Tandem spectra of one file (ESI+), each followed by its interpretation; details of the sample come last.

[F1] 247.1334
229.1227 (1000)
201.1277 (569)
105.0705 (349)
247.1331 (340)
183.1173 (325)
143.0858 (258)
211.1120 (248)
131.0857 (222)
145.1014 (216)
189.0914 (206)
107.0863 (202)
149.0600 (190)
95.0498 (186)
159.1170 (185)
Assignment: Composition C15H19O3+; not identified further. Eluted at 172 s.
Peaks: 95.0498: C6H7O+ | 105.0705: C8H9+ | 107.0863: C8H11+ | 131.0857: C10H11+ | 143.0858: C11H11+ | 145.1014: C11H13+ | 149.0600: C9H9O2+ (C6H10O lost) | 159.1170: C12H15+ (C3H4O3 lost) | 183.1173: C14H15+ (CH2O2 + H2O lost) | 189.0914: C12H13O2+ (C3H6O lost) | 201.1277: C14H17O+ (CH2O2 lost) | 211.1120: C15H15O+ (2 H2O lost) | 229.1227: C15H17O2+ (H2O lost) | 247.1331: C15H19O3+ (precursor)

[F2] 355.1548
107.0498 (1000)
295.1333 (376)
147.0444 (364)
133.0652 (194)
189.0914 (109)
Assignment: Likely formula C21H22O5 ([M+H]+, ion C21H23O5+). Eluted at 173 s.
Peaks: 107.0498: C7H7O+ | 133.0652: C9H9O+ | 147.0444: C9H7O2+ | 189.0914: C12H13O2+ | 295.1333: C19H19O3+ (C2H4O2 lost)
Candidates for C21H22O5 [M+H]+, with the chance of each: CC(=O)OC(CCc1ccc(O)cc1)CC(=O)C=Cc1ccc(O)cc1 (in silico): 0.20 | something else: 0.80

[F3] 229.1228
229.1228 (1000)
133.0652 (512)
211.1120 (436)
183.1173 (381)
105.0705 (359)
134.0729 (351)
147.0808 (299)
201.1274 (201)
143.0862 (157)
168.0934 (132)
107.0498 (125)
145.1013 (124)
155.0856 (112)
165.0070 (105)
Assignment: Composition C15H17O2+; not identified further. Possibly an in-source product of F1. Eluted at 173 s.
Peaks: 105.0705: C8H9+ | 107.0498: C7H7O+ | 133.0652: C9H9O+ (C6H8O lost) | 134.0729: C9H10O+• | 143.0862: C11H11+ (C4H6O2 lost) | 145.1013: C11H13+ (C4H4O2 lost) | 147.0808: C10H11O+ (C5H6O lost) | 155.0856: C12H11+ (C3H6O2 lost) | 168.0934: C13H12+• | 183.1173: C14H15+ (CH2O2 lost) | 201.1274: C14H17O+ (CO lost) | 211.1120: C15H15O+ (H2O lost) | 229.1228: C15H17O2+ (precursor)

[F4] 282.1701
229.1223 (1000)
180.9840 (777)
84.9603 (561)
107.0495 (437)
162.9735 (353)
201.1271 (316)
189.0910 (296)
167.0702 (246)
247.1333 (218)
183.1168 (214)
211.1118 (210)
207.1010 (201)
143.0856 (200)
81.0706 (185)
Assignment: Likely formula C15H20O4 ([M+NH4]+, ion C15H24NO4+). Eluted at 174 s.
Peaks: 81.0706: C6H9+ | 107.0495: C7H7O+ | 143.0856: C11H11+ | 167.0702: C9H11O3+ | 183.1168: C14H15+ (CH9NO4 lost) | 189.0910: C12H13O2+ (C3H11NO2 lost) | 201.1271: C14H17O+ (CH7NO3 lost) | 207.1010: C12H15O3+ (C3H9NO lost) | 211.1118: C15H15O+ (H9NO3 lost) | 229.1223: C15H17O2+ (2 H2O + NH3 lost) | 247.1333: C15H19O3+ (H2O + NH3 lost)

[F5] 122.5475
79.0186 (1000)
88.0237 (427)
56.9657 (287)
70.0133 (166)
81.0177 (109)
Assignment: No annotation. Eluted at 175 s.

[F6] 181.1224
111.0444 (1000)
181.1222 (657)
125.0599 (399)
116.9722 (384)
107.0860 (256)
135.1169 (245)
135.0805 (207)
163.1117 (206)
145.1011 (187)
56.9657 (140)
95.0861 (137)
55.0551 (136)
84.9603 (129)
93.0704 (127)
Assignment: Composition C11H17O2+; not identified further. Eluted at 177 s.
Peaks: 55.0551: C4H7+ | 93.0704: C7H9+ (C4H8O2 lost) | 95.0861: C7H11+ (C4H6O2 lost) | 107.0860: C8H11+ (C3H6O2 lost) | 111.0444: C6H7O2+ (C5H10 lost) | 125.0599: C7H9O2+ (C4H8 lost) | 135.0805: C9H11O+ (C2H6O lost) | 135.1169: C10H15+ (CH2O2 lost) | 145.1011: C11H13+ (2 H2O lost) | 163.1117: C11H15O+ (H2O lost) | 181.1222: C11H17O2+ (precursor)

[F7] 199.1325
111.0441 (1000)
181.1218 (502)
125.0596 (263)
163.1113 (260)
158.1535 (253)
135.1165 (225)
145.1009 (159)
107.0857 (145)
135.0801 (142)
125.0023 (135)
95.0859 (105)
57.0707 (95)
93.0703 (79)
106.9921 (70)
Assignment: Composition C11H19O3+; not identified further. Eluted at 178 s.
Peaks: 57.0707: C4H9+ | 93.0703: C7H9+ | 95.0859: C7H11+ | 107.0857: C8H11+ (C3H8O3 lost) | 111.0441: C6H7O2+ (C5H12O lost) | 125.0596: C7H9O2+ (C4H10O lost) | 135.0801: C9H11O+ (C2H8O2 lost) | 135.1165: C10H15+ (CH2O2 + H2O lost) | 145.1009: C11H13+ (3 H2O lost) | 163.1113: C11H15O+ (2 H2O lost) | 181.1218: C11H17O2+ (H2O lost)

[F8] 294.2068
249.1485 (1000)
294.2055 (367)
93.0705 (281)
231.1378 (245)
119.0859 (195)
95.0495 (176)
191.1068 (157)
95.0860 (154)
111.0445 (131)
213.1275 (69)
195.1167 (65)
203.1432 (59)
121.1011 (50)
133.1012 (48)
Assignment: Composition C17H28NO3+; not identified further. Eluted at 178 s.
Peaks: 93.0705: C7H9+ | 95.0495: C6H7O+ | 95.0860: C7H11+ | 111.0445: C6H7O2+ | 119.0859: C9H11+ | 121.1011: C9H13+ | 133.1012: C10H13+ | 191.1068: C12H15O2+ | 195.1167: C15H15+ (C2H13NO3 lost) | 203.1432: C14H19O+ (C3H9NO2 lost) | 213.1275: C15H17O+ (C2H11NO2 lost) | 231.1378: C15H19O2+ (C2H9NO lost) | 249.1485: C15H21O3+ (C2H7N lost) | 294.2055: C17H28NO3+ (precursor)

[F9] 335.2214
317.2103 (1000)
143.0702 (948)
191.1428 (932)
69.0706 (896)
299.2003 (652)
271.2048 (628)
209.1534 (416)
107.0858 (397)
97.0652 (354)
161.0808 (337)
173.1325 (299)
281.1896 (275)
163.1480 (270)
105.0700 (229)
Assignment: Composition C20H31O4+; not identified further. Eluted at 179 s.
Peaks: 69.0706: C5H9+ | 97.0652: C6H9O+ | 105.0700: C8H9+ | 107.0858: C8H11+ | 143.0702: C7H11O3+ | 161.0808: C7H13O4+ | 163.1480: C12H19+ | 173.1325: C13H17+ | 191.1428: C13H19O+ | 209.1534: C13H21O2+ | 271.2048: C19H27O+ (CH2O2 + H2O lost) | 281.1896: C20H25O+ (3 H2O lost) | 299.2003: C20H27O2+ (2 H2O lost) | 317.2103: C20H29O3+ (H2O lost)

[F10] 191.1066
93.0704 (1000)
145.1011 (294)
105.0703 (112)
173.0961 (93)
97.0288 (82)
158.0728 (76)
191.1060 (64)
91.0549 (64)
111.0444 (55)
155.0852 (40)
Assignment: Composition C12H15O2+; not identified further. Co-elutes with F8, which gives this ion as a fragment: possibly formed in the source. Eluted at 179 s.
Peaks: 91.0549: C7H7+ | 93.0704: C7H9+ (C5H6O2 lost) | 97.0288: C5H5O2+ (C7H10 lost) | 105.0703: C8H9+ (C4H6O2 lost) | 111.0444: C6H7O2+ (C6H8 lost) | 145.1011: C11H13+ (CH2O2 lost) | 155.0852: C12H11+ (2 H2O lost) | 173.0961: C12H13O+ (H2O lost) | 191.1060: C12H15O2+ (precursor)

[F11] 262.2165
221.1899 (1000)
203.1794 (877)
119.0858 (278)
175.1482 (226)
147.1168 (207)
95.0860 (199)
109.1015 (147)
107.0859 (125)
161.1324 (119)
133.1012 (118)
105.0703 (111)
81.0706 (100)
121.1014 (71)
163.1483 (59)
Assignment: Composition C17H28NO+; not identified further. Eluted at 180 s.
Peaks: 81.0706: C6H9+ | 95.0860: C7H11+ | 105.0703: C8H9+ | 107.0859: C8H11+ | 109.1015: C8H13+ | 119.0858: C9H11+ | 121.1014: C9H13+ | 133.1012: C10H13+ | 147.1168: C11H15+ | 161.1324: C12H17+ | 163.1483: C12H19+ (C5H9NO lost) | 175.1482: C13H19+ (C4H9NO lost) | 203.1794: C15H23+ (C2H5NO lost) | 221.1899: C15H25O+ (C2H3N lost)

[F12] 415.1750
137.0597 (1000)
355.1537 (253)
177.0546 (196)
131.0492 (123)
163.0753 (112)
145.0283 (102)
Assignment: Likely formula C23H26O7 ([M+H]+, ion C23H27O7+). Likely class: Diarylheptanoids. Eluted at 181 s.
Peaks: 131.0492: C9H7O+ | 137.0597: C8H9O2+ | 145.0283: C9H5O2+ | 163.0753: C10H11O2+ | 177.0546: C10H9O3+ | 355.1537: C21H23O5+ (C2H4O2 lost)
Candidates for C23H26O7 [M+H]+, with the chance of each: COc1cc(C=CC(=O)CC(CCc2ccc(O)c(OC)c2)OC(C)=O)ccc1O (in silico): 0.17 | something else: 0.83

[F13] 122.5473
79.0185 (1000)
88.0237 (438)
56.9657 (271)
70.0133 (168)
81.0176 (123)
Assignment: Unknown. Eluted at 183 s.

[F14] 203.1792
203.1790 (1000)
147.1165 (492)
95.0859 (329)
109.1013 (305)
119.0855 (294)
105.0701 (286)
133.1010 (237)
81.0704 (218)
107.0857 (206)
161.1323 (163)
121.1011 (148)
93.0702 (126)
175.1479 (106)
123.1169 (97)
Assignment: Composition C15H23+; not identified further. Eluted at 190 s.
Peaks: 81.0704: C6H9+ | 93.0702: C7H9+ | 95.0859: C7H11+ | 105.0701: C8H9+ (C7H14 lost) | 107.0857: C8H11+ (C7H12 lost) | 109.1013: C8H13+ (C7H10 lost) | 119.0855: C9H11+ (C6H12 lost) | 121.1011: C9H13+ (C6H10 lost) | 123.1169: C9H15+ (C6H8 lost) | 133.1010: C10H13+ (C5H10 lost) | 147.1165: C11H15+ (C4H8 lost) | 161.1323: C12H17+ (C3H6 lost) | 175.1479: C13H19+ (C2H4 lost) | 203.1790: C15H23+ (precursor)

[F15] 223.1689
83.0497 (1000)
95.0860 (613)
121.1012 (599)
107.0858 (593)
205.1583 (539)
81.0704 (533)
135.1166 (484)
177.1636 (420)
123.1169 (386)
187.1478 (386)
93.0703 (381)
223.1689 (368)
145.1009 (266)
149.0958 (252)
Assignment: Composition C14H23O2+; not identified further. Eluted at 191 s.
Peaks: 81.0704: C6H9+ | 83.0497: C5H7O+ | 93.0703: C7H9+ | 95.0860: C7H11+ | 107.0858: C8H11+ | 121.1012: C9H13+ | 123.1169: C9H15+ | 135.1166: C10H15+ (C4H8O2 lost) | 145.1009: C11H13+ (C3H10O2 lost) | 149.0958: C10H13O+ (C4H10O lost) | 177.1636: C13H21+ (CH2O2 lost) | 187.1478: C14H19+ (2 H2O lost) | 205.1583: C14H21O+ (H2O lost) | 223.1689: C14H23O2+ (precursor)

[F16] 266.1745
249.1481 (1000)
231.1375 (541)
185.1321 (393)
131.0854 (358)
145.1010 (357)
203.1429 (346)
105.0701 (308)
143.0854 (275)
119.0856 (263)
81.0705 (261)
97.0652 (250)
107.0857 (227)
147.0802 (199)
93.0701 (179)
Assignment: Likely formula C15H20O3 ([M+NH4]+, ion C15H24NO3+). Likely class: Prenol lipids. Eluted at 191 s.
Peaks: 81.0705: C6H9+ | 93.0701: C7H9+ | 97.0652: C6H9O+ | 105.0701: C8H9+ | 107.0857: C8H11+ | 119.0856: C9H11+ | 131.0854: C10H11+ | 143.0854: C11H11+ | 145.1010: C11H13+ | 147.0802: C10H11O+ | 185.1321: C14H17+ (CH7NO3 lost) | 203.1429: C14H19O+ (CH5NO2 lost) | 231.1375: C15H19O2+ (H2O + NH3 lost) | 249.1481: C15H21O3+ (NH3 lost)

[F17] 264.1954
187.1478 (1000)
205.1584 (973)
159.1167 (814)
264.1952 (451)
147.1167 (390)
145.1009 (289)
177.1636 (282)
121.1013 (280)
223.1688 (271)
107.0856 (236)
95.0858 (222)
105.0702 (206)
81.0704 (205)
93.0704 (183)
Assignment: Composition C16H26NO2+; not identified further. Eluted at 191 s.
Peaks: 81.0704: C6H9+ | 93.0704: C7H9+ | 95.0858: C7H11+ | 105.0702: C8H9+ | 107.0856: C8H11+ | 121.1013: C9H13+ | 145.1009: C11H13+ | 147.1167: C11H15+ | 159.1167: C12H15+ | 177.1636: C13H21+ (C3H5NO2 lost) | 187.1478: C14H19+ (C2H7NO2 lost) | 205.1584: C14H21O+ (C2H5NO lost) | 223.1688: C14H23O2+ (C2H3N lost) | 264.1952: C16H26NO2+ (precursor)

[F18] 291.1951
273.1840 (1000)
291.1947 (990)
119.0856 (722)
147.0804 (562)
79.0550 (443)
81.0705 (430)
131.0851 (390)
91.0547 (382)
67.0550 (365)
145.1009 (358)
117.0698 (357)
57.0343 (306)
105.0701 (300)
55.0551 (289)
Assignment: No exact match. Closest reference: FA 18:4;O ([M+H]+ 293.2111), shifted by -2.0157 (-H2). 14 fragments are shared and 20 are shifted. Ion C18H27O3+, neutral C18H26O3. Most simply two fewer hydrogens (one more ring or double bond), position undetermined. Treat the relationship as a lead only. Eluted at 192 s.
Peaks: 55.0551: C4H7+ | 67.0550: C5H7+ | 79.0550: C6H7+ | 81.0705: C6H9+ | 91.0547: C7H7+ | 105.0701: C8H9+ | 117.0698: C9H9+ | 119.0856: C9H11+ | 131.0851: C10H11+ | 145.1009: C11H13+ | 147.0804: C10H11O+ | 273.1840: C18H25O2+ (H2O lost) | 291.1947: C18H27O3+ (precursor)

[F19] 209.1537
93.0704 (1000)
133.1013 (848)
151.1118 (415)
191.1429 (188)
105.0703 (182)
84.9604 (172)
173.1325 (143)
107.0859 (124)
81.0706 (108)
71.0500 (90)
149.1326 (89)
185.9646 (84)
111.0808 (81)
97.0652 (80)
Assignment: Composition C13H21O2+; not identified further. Eluted at 194 s.
Peaks: 71.0500: C4H7O+ | 81.0706: C6H9+ | 93.0704: C7H9+ | 97.0652: C6H9O+ | 105.0703: C8H9+ | 107.0859: C8H11+ | 111.0808: C7H11O+ (C6H10O lost) | 133.1013: C10H13+ (C3H8O2 lost) | 149.1326: C11H17+ (C2H4O2 lost) | 151.1118: C10H15O+ (C3H6O lost) | 173.1325: C13H17+ (2 H2O lost) | 191.1429: C13H19O+ (H2O lost)

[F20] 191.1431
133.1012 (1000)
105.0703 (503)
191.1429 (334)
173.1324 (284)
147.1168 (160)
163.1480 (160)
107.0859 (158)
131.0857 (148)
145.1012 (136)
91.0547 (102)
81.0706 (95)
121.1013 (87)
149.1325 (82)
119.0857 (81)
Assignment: Composition C13H19O+; not identified further. Co-elutes with F19, which gives this ion as a fragment: possibly formed in the source. Eluted at 195 s.
Peaks: 81.0706: C6H9+ | 91.0547: C7H7+ | 105.0703: C8H9+ (C5H10O lost) | 107.0859: C8H11+ (C5H8O lost) | 119.0857: C9H11+ (C4H8O lost) | 121.1013: C9H13+ (C4H6O lost) | 131.0857: C10H11+ (C3H8O lost) | 133.1012: C10H13+ (C3H6O lost) | 145.1012: C11H13+ (C2H6O lost) | 147.1168: C11H15+ (C2H4O lost) | 149.1325: C11H17+ (C2H2O lost) | 163.1480: C12H19+ (CO lost) | 173.1324: C13H17+ (H2O lost) | 191.1429: C13H19O+ (precursor)

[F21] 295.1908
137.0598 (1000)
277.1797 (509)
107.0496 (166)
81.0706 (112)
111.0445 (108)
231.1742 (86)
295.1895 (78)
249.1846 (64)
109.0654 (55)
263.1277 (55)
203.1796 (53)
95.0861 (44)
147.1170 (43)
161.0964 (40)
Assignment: Likely formula C17H26O4 ([M+H]+, ion C17H27O4+). Eluted at 197 s.
Peaks: 81.0706: C6H9+ | 95.0861: C7H11+ | 107.0496: C7H7O+ | 109.0654: C7H9O+ | 111.0445: C6H7O2+ | 137.0598: C8H9O2+ | 147.1170: C11H15+ | 161.0964: C11H13O+ | 203.1796: C15H23+ (C2H4O4 lost) | 231.1742: C16H23O+ (CH2O2 + H2O lost) | 249.1846: C16H25O2+ (CH2O2 lost) | 277.1797: C17H25O3+ (H2O lost) | 295.1895: C17H27O4+ (precursor)

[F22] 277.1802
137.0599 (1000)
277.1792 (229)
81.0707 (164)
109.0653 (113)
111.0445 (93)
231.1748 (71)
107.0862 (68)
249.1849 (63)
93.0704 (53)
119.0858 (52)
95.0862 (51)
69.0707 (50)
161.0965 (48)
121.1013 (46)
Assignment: Composition C17H25O3+; not identified further. Eluted at 197 s.
Peaks: 69.0707: C5H9+ | 81.0707: C6H9+ | 93.0704: C7H9+ | 95.0862: C7H11+ | 107.0862: C8H11+ | 109.0653: C7H9O+ | 111.0445: C6H7O2+ | 119.0858: C9H11+ | 121.1013: C9H13+ | 137.0599: C8H9O2+ | 161.0965: C11H13O+ | 231.1748: C16H23O+ (CH2O2 lost) | 249.1849: C16H25O2+ (CO lost) | 277.1792: C17H25O3+ (precursor)

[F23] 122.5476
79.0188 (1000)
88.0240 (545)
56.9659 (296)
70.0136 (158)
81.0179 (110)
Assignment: Not annotated. Eluted at 197 s.

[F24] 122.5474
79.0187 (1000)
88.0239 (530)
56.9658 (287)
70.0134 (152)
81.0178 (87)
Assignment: Not annotated. Eluted at 200 s.

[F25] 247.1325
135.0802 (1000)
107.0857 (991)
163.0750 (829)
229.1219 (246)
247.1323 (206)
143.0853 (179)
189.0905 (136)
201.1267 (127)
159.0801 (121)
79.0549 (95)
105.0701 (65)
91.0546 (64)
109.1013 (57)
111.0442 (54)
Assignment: Composition C15H19O3+; not identified further. Eluted at 203 s.
Peaks: 79.0549: C6H7+ | 91.0546: C7H7+ | 105.0701: C8H9+ | 107.0857: C8H11+ | 109.1013: C8H13+ | 111.0442: C6H7O2+ | 135.0802: C9H11O+ | 143.0853: C11H11+ | 159.0801: C11H11O+ (C4H8O2 lost) | 163.0750: C10H11O2+ (C5H8O lost) | 189.0905: C12H13O2+ (C3H6O lost) | 201.1267: C14H17O+ (CH2O2 lost) | 229.1219: C15H17O2+ (H2O lost) | 247.1323: C15H19O3+ (precursor)

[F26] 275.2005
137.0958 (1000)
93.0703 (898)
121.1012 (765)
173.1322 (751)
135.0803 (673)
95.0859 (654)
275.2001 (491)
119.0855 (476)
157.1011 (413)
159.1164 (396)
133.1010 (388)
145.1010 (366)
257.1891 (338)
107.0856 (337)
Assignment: Composition C18H27O2+; not identified further. Eluted at 205 s.
Peaks: 93.0703: C7H9+ | 95.0859: C7H11+ | 107.0856: C8H11+ | 119.0855: C9H11+ | 121.1012: C9H13+ | 133.1010: C10H13+ | 135.0803: C9H11O+ | 137.0958: C9H13O+ | 145.1010: C11H13+ | 157.1011: C12H13+ | 159.1164: C12H15+ | 173.1322: C13H17+ | 257.1891: C18H25O+ (H2O lost) | 275.2001: C18H27O2+ (precursor)

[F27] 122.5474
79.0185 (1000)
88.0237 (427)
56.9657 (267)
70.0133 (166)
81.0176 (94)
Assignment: No annotation. Eluted at 208 s.

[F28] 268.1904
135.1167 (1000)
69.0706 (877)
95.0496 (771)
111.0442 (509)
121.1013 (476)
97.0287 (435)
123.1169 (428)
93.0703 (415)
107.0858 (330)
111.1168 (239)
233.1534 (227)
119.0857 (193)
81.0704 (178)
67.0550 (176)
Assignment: Composition C15H26NO3+; not identified further. Eluted at 209 s.
Peaks: 67.0550: C5H7+ | 69.0706: C5H9+ | 81.0704: C6H9+ | 93.0703: C7H9+ | 95.0496: C6H7O+ | 97.0287: C5H5O2+ | 107.0858: C8H11+ | 111.0442: C6H7O2+ | 111.1168: C8H15+ | 119.0857: C9H11+ | 121.1013: C9H13+ | 123.1169: C9H15+ | 135.1167: C10H15+ | 233.1534: C15H21O2+ (H2O + NH3 lost)

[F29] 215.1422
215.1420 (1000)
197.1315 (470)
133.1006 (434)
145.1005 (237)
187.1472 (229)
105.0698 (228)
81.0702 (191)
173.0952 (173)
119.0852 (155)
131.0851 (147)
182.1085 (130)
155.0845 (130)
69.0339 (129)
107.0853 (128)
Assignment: Composition C15H19O+; not identified further. Likely class: Prenol lipids. Eluted at 211 s.
Peaks: 69.0339: C4H5O+ | 81.0702: C6H9+ | 105.0698: C8H9+ | 107.0853: C8H11+ | 119.0852: C9H11+ (C6H8O lost) | 131.0851: C10H11+ (C5H8O lost) | 133.1006: C10H13+ (C5H6O lost) | 145.1005: C11H13+ (C4H6O lost) | 173.0952: C12H13O+ (C3H6 lost) | 182.1085: C14H14+• | 187.1472: C14H19+ (CO lost) | 197.1315: C15H17+ (H2O lost) | 215.1420: C15H19O+ (precursor)

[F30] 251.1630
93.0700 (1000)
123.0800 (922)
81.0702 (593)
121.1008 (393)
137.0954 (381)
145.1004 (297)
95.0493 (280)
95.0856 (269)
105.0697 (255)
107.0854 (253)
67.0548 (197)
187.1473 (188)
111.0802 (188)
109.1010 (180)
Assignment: Likely formula C15H22O3 ([M+H]+, ion C15H23O3+). Eluted at 212 s.
Peaks: 67.0548: C5H7+ | 81.0702: C6H9+ | 93.0700: C7H9+ | 95.0493: C6H7O+ | 95.0856: C7H11+ | 105.0697: C8H9+ | 107.0854: C8H11+ | 109.1010: C8H13+ | 111.0802: C7H11O+ | 121.1008: C9H13+ | 123.0800: C8H11O+ | 137.0954: C9H13O+ | 145.1004: C11H13+ | 187.1473: C14H19+ (CH2O2 + H2O lost)

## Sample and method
Sample origin: Globba schomburgkii
MS platform: Q Exactive
Method: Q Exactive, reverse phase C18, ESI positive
Material: leaves
Extract: ethyl acetate (100%)
Data set: sdiv ecometabolomics toydataset
